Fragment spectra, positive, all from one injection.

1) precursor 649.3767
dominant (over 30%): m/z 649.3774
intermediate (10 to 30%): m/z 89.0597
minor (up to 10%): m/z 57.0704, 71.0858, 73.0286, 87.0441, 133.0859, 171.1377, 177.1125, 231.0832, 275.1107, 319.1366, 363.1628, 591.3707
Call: C30H58NaO13+; most likely C30H58O13 as [M+Na]+. No structure assigned. RT 6.0 min.
Structure candidates for C30H58O13 [M+Na]+, most likely first: CCCCCCCCCC(=O)OCCOCCOCCOCCOCCOCCOCCOCCOCCOCC(=O)O: 0.49; other: 0.51
Peaks: m/z 649.3774 precursor; m/z 591.3707 C28H56NaO11+; m/z 363.1628 C14H28NaO9+; m/z 319.1366 C12H24NaO8+; m/z 275.1107 C10H20NaO7+; m/z 231.0832 C8H16NaO6+; m/z 177.1125 C8H17O4+; m/z 171.1377 C10H19O2+; m/z 89.0597 C4H9O2+; m/z 87.0441 C4H7O2+; m/z 73.0286 C3H5O2+; m/z 71.0858 C5H11+; m/z 57.0704 C4H9+

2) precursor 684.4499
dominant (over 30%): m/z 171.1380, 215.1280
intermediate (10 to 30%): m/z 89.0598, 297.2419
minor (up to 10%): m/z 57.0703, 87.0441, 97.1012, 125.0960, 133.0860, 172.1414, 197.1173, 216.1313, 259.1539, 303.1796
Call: Composition C31H67NNaO13+; not identified further. Another ion of the same compound would help confirm this. RT 6.2 min.
Peaks: m/z 297.2419 C18H33O3+; m/z 215.1280 C11H19O4+; m/z 171.1380 C10H19O2+; m/z 89.0598 C4H9O2+; m/z 57.0703 C4H9+

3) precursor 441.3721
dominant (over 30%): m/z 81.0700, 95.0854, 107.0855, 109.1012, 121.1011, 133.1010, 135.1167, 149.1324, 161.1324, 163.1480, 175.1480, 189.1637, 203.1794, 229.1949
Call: Composition C30H49O2+; not identified further. Class: Prenol lipids. RT 7.1 min.
Peaks: m/z 229.1949 C17H25+; m/z 203.1794 C15H23+; m/z 189.1637 C14H21+; m/z 175.1480 C13H19+; m/z 163.1480 C12H19+; m/z 161.1324 C12H17+; m/z 149.1324 C11H17+; m/z 135.1167 C10H15+; m/z 121.1011 C9H13+; m/z 109.1012 C8H13+; m/z 107.0855 C8H11+; m/z 95.0854 C7H11+; m/z 81.0700 C6H9+

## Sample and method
Source: Homo sapiens
Mass spectrometer: Q Exactive
Study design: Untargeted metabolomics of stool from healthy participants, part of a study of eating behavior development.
Extract: ethanol-water (9:1)
Method: C18 RP-UHPLC, Q Exactive, positive mode
Clinical group: healthy
Material: stool
Project: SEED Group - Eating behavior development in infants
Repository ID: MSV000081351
